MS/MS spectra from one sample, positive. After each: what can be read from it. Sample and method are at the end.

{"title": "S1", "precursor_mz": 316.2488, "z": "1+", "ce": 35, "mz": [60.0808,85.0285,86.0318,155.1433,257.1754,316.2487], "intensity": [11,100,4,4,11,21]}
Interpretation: CAR 10:0, C17H33NO4, [M+H]+ (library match). (acylcarnitine). Eluted at 451 s.
Annotated peaks: 60.0808: C3H10N+; 85.0285: C4H5O2+; 155.1433: C10H19O+; 257.1754: C14H25O4+; 316.2487: precursor

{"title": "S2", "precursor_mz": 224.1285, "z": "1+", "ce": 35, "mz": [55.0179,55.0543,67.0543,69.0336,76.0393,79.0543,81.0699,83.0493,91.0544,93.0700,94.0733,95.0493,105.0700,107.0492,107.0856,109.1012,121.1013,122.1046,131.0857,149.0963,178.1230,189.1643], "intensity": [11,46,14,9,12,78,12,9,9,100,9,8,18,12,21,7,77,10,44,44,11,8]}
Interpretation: Ion formula C12H18NO3+; adduct and structure open. Likely class: Carboxylic acids and derivatives. Eluted at 452 s.
Annotated peaks: 55.0179: C3H3O+; 55.0543: C4H7+; 67.0543: C5H7+; 69.0336: C4H5O+; 76.0393: C2H6NO2+; 79.0543: C6H7+; 81.0699: C6H9+; 83.0493: C5H7O+; 91.0544: C7H7+; 93.0700: C7H9+; 95.0493: C6H7O+; 105.0700: C8H9+; 107.0492: C7H7O+; 107.0856: C8H11+; 109.1012: C8H13+; 121.1013: C9H13+; 131.0857: C10H11+; 149.0963: C10H13O+; 178.1230: C11H16NO+

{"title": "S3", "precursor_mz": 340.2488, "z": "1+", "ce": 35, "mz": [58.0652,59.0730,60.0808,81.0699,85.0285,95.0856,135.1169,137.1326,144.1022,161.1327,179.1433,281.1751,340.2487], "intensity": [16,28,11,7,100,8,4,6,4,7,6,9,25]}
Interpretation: CAR 12:2, C19H33NO4, [M+H]+; acylcarnitine by its class-specific fragments. Double-bond position and branching are not determined. Eluted at 453 s.
Annotated peaks: 58.0652: C3H8N+; 60.0808: C3H10N+; 81.0699: C6H9+; 85.0285: C4H5O2+; 95.0856: C7H11+; 135.1169: C10H15+; 137.1326: C10H17+; 144.1022: C7H14NO2+; 161.1327: C12H17+; 179.1433: C12H19O+; 281.1751: C16H25O4+; 340.2487: precursor

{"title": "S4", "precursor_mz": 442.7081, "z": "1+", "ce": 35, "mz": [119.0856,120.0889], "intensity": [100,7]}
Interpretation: No annotation. Eluted at 453 s.

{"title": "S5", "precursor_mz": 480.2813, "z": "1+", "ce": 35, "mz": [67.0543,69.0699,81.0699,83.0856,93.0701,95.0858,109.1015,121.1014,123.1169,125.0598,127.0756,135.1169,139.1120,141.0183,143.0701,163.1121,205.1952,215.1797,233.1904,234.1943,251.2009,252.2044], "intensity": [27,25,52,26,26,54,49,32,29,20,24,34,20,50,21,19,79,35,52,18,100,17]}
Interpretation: C22H42NO10+; most likely C22H38O10 as [M+NH4]+. No structure assigned. Eluted at 453 s.
Annotated peaks: 67.0543: C5H7+; 69.0699: C5H9+; 81.0699: C6H9+; 83.0856: C6H11+; 93.0701: C7H9+; 95.0858: C7H11+; 109.1015: C8H13+; 121.1014: C9H13+; 123.1169: C9H15+; 125.0598: C7H9O2+; 127.0756: C7H11O2+; 135.1169: C10H15+; 139.1120: C9H15O+; 141.0183: C6H5O4+; 143.0701: C7H11O3+; 163.1121: C11H15O+; 205.1952: C15H25+; 215.1797: C16H23+; 233.1904: C16H25O+; 251.2009: C16H27O2+

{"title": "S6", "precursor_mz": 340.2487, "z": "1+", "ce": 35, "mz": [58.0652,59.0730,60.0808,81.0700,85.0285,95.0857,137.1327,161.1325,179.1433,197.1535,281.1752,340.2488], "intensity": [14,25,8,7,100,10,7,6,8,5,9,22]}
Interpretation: Lipid: CAR 12:2 (C19H33NO4, [M+H]+). Double-bond position and branching are not determined. Eluted at 454 s.
Annotated peaks: 58.0652: C3H8N+; 60.0808: C3H10N+; 81.0700: C6H9+; 85.0285: C4H5O2+; 95.0857: C7H11+; 137.1327: C10H17+; 161.1325: C12H17+; 179.1433: C12H19O+; 197.1535: C12H21O2+; 281.1752: C16H25O4+; 340.2488: precursor

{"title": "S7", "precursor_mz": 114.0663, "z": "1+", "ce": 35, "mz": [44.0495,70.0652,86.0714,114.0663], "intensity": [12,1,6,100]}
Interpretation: C4H8N3O+; most likely C4H7N3O as [M+H]+. No structure assigned. Eluted at 454 s.
Annotated peaks: 44.0495: C2H6N+; 86.0714: C3H8N3+; 114.0663: precursor
Possible structures for C4H7N3O [M+H]+ (probability): Creatinine, CN1CC(=O)NC1=N (36%); other (64%)

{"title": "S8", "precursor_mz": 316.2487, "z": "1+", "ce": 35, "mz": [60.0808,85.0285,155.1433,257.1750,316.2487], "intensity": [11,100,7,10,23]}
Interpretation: [M+H]+ of CAR 10:0, C17H33NO4; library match, given at the level the spectrum supports. Class: acylcarnitine. Eluted at 454 s.
Annotated peaks: 60.0808: C3H10N+; 85.0285: C4H5O2+; 155.1433: C10H19O+; 257.1750: C14H25O4+; 316.2487: precursor

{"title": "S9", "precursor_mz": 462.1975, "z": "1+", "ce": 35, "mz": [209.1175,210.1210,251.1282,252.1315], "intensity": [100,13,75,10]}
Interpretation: C20H32NO11+; most likely C20H28O11 as [M+NH4]+. No structure assigned. Eluted at 455 s.
Annotated peaks: 209.1175: C12H17O3+; 251.1282: C14H19O4+

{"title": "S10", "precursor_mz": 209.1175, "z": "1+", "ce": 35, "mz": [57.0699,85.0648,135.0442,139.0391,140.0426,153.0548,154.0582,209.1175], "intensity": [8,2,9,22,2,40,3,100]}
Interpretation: Ion formula C12H17O3+; adduct and structure open. Eluted at 455 s.
Annotated peaks: 57.0699: C4H9+; 85.0648: C5H9O+; 135.0442: C8H7O2+; 139.0391: C7H7O3+; 153.0548: C8H9O3+; 209.1175: precursor

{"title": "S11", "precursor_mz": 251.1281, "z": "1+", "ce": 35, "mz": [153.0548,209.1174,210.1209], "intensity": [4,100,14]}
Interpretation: Ion formula C14H19O4+; adduct and structure open. Eluted at 455 s.
Annotated peaks: 153.0548: C8H9O3+; 209.1174: C12H17O3+
Possible structures (probability): CCCCCc1oc(CCC(=O)O)c(C(=O)O)c1C as [M+H-H2O]+ (12%); (7-methoxy-2,2-dimethyl-3,4-dihydrochromen-6-yl) acetate, COc1cc2c(cc1OC(C)=O)CCC(C)(C)O2 as [M+H]+ (10%); other (78%)

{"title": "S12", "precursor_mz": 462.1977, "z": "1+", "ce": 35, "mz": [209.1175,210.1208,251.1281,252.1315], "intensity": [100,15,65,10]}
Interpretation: C20H32NO11+; most likely C20H28O11 as [M+NH4]+. No structure assigned. Eluted at 456 s.
Annotated peaks: 209.1175: C12H17O3+; 251.1281: C14H19O4+

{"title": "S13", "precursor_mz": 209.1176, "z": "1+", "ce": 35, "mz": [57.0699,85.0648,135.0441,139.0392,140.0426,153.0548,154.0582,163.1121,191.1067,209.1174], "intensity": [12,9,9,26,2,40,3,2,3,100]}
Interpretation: Ion formula C12H17O3+; adduct and structure open. Eluted at 456 s.
Annotated peaks: 57.0699: C4H9+; 85.0648: C5H9O+; 135.0441: C8H7O2+; 139.0392: C7H7O3+; 153.0548: C8H9O3+; 163.1121: C11H15O+; 191.1067: C12H15O2+; 209.1174: precursor

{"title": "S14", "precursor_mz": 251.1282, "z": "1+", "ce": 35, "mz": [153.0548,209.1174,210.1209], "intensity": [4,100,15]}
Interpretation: Ion formula C14H19O4+; adduct and structure open. Eluted at 456 s.
Annotated peaks: 153.0548: C8H9O3+; 209.1174: C12H17O3+
Possible structures (probability): CCCCCc1oc(CCC(=O)O)c(C(=O)O)c1C as [M+H-H2O]+ (12%); (7-methoxy-2,2-dimethyl-3,4-dihydrochromen-6-yl) acetate, COc1cc2c(cc1OC(C)=O)CCC(C)(C)O2 as [M+H]+ (10%); other (78%)

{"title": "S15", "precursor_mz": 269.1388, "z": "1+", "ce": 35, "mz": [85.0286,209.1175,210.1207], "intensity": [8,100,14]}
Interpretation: Ion formula C14H21O5+; adduct and structure open. Eluted at 456 s.
Annotated peaks: 85.0286: C4H5O2+; 209.1175: C12H17O3+

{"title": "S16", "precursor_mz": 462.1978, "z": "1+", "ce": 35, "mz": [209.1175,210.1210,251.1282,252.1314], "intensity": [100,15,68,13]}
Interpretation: C20H32NO11+; most likely C20H28O11 as [M+NH4]+. No structure assigned. Eluted at 456 s.
Annotated peaks: 209.1175: C12H17O3+; 251.1282: C14H19O4+

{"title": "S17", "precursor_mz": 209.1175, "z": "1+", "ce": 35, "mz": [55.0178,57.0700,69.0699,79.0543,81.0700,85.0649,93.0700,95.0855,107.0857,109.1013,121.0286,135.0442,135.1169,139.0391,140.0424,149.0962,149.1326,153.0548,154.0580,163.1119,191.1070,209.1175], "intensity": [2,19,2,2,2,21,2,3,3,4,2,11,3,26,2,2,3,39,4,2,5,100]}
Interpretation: Ion formula C12H17O3+; adduct and structure open. Eluted at 457 s.
Annotated peaks: 55.0178: C3H3O+; 57.0700: C4H9+; 69.0699: C5H9+; 79.0543: C6H7+; 81.0700: C6H9+; 85.0649: C5H9O+; 93.0700: C7H9+; 95.0855: C7H11+; 107.0857: C8H11+; 109.1013: C8H13+; 121.0286: C7H5O2+; 135.0442: C8H7O2+; 135.1169: C10H15+; 139.0391: C7H7O3+; 149.0962: C10H13O+; 153.0548: C8H9O3+; 163.1119: C11H15O+; 191.1070: C12H15O2+; 209.1175: precursor

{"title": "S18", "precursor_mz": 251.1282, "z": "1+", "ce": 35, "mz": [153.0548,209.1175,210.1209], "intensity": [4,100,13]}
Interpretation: Ion formula C14H19O4+; adduct and structure open. Eluted at 457 s.
Annotated peaks: 153.0548: C8H9O3+; 209.1175: C12H17O3+
Possible structures (probability): CCCCCc1oc(CCC(=O)O)c(C(=O)O)c1C as [M+H-H2O]+ (12%); (7-methoxy-2,2-dimethyl-3,4-dihydrochromen-6-yl) acetate, COc1cc2c(cc1OC(C)=O)CCC(C)(C)O2 as [M+H]+ (10%); other (78%)

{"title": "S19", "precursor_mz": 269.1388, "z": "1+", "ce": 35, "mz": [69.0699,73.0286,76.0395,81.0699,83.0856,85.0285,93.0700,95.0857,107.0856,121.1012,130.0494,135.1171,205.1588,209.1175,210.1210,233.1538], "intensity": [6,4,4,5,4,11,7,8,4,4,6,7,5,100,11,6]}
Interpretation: Ion formula C14H21O5+; adduct and structure open. Eluted at 457 s.
Annotated peaks: 69.0699: C5H9+; 73.0286: C3H5O2+; 81.0699: C6H9+; 83.0856: C6H11+; 85.0285: C4H5O2+; 93.0700: C7H9+; 95.0857: C7H11+; 107.0856: C8H11+; 121.1012: C9H13+; 135.1171: C10H15+; 209.1175: C12H17O3+

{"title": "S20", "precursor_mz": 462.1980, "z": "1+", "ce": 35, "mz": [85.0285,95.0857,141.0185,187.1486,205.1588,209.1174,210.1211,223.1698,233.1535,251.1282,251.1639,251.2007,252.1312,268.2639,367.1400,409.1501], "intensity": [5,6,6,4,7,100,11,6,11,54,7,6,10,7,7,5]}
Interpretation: C20H32NO11+; most likely C20H28O11 as [M+NH4]+. No structure assigned. Eluted at 458 s.
Annotated peaks: 85.0285: C4H5O2+; 95.0857: C7H11+; 141.0185: C6H5O4+; 187.1486: C14H19+; 205.1588: C14H21O+; 209.1174: C12H17O3+; 223.1698: C14H23O2+; 233.1535: C15H21O2+; 251.1282: C14H19O4+; 251.1639: C15H23O3+; 251.2007: C16H27O2+; 367.1400: C18H23O8+; 409.1501: C20H25O9+

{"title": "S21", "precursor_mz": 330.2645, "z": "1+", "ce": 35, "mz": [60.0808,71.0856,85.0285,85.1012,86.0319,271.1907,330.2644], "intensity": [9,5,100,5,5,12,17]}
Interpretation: [M+H]+ of CAR 11:0, C18H35NO4 (rule-based lipid annotation). Eluted at 459 s.
Annotated peaks: 60.0808: C3H10N+; 71.0856: C5H11+; 85.0285: C4H5O2+; 85.1012: C6H13+; 271.1907: C15H27O4+; 330.2644: precursor

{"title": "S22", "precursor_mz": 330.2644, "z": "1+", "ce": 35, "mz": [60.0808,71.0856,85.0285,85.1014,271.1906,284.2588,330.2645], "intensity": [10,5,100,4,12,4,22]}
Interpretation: CAR 11:0, C18H35NO4, [M+H]+; acylcarnitine by its class-specific fragments. Eluted at 460 s.
Annotated peaks: 60.0808: C3H10N+; 71.0856: C5H11+; 85.0285: C4H5O2+; 85.1014: C6H13+; 271.1906: C15H27O4+; 284.2588: C17H34NO2+; 330.2645: precursor

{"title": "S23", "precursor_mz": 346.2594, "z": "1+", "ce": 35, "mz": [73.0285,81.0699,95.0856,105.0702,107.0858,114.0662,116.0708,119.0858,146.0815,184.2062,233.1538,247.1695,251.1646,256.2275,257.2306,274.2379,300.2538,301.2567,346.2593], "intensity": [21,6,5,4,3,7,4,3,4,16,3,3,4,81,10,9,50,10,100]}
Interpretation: Tentative composition C18H36NO5+. Eluted at 460 s.
Annotated peaks: 73.0285: C3H5O2+; 81.0699: C6H9+; 95.0856: C7H11+; 105.0702: C8H9+; 107.0858: C8H11+; 116.0708: C5H10NO2+; 119.0858: C9H11+; 146.0815: C6H12NO3+; 184.2062: C12H26N+; 233.1538: C15H21O2+; 247.1695: C16H23O2+; 251.1646: C15H23O3+; 256.2275: C15H30NO2+; 274.2379: C15H32NO3+; 300.2538: C17H34NO3+; 346.2593: precursor

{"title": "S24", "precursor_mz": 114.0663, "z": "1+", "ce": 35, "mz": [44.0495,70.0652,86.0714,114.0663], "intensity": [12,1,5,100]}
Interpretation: C4H8N3O+; most likely C4H7N3O as [M+H]+. No structure assigned. Eluted at 462 s.
Annotated peaks: 44.0495: C2H6N+; 86.0714: C3H8N3+; 114.0663: precursor
Possible structures for C4H7N3O [M+H]+ (probability): Creatinine, CN1CC(=O)NC1=N (36%); other (64%)

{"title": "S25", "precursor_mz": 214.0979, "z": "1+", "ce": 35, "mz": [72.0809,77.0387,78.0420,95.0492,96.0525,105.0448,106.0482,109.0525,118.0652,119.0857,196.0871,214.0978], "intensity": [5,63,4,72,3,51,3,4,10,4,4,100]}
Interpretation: C12H12N3O+; most likely C12H11N3O as [M+H]+. No structure assigned. Eluted at 463 s.
Annotated peaks: 77.0387: C6H5+; 95.0492: C6H7O+; 105.0448: C6H5N2+; 118.0652: C8H8N+; 119.0857: C9H11+; 196.0871: C12H10N3+; 214.0978: precursor
Possible structures for C12H11N3O [M+H]+ (probability): ONc1ccc(N=Nc2ccccc2)cc1 (in silico) (14%); 6-methyl-2-phenyldiazenylpyridin-3-ol, Cc1ccc(O)c(N=Nc2ccccc2)n1 (5%); [O-][NH+](N=Nc1ccccc1)c1ccccc1 (in silico) (3%); other (78%)

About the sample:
Instrument: Thermo Orbitrap Exploris 480
Sample metadata: run type: pooled QC; chromatography: Reversed phase; ACQUITY UPLC HSS C18 (100 x 2.1mm,1.8um); sample source: Solvent Mixture; material: Urine
Title: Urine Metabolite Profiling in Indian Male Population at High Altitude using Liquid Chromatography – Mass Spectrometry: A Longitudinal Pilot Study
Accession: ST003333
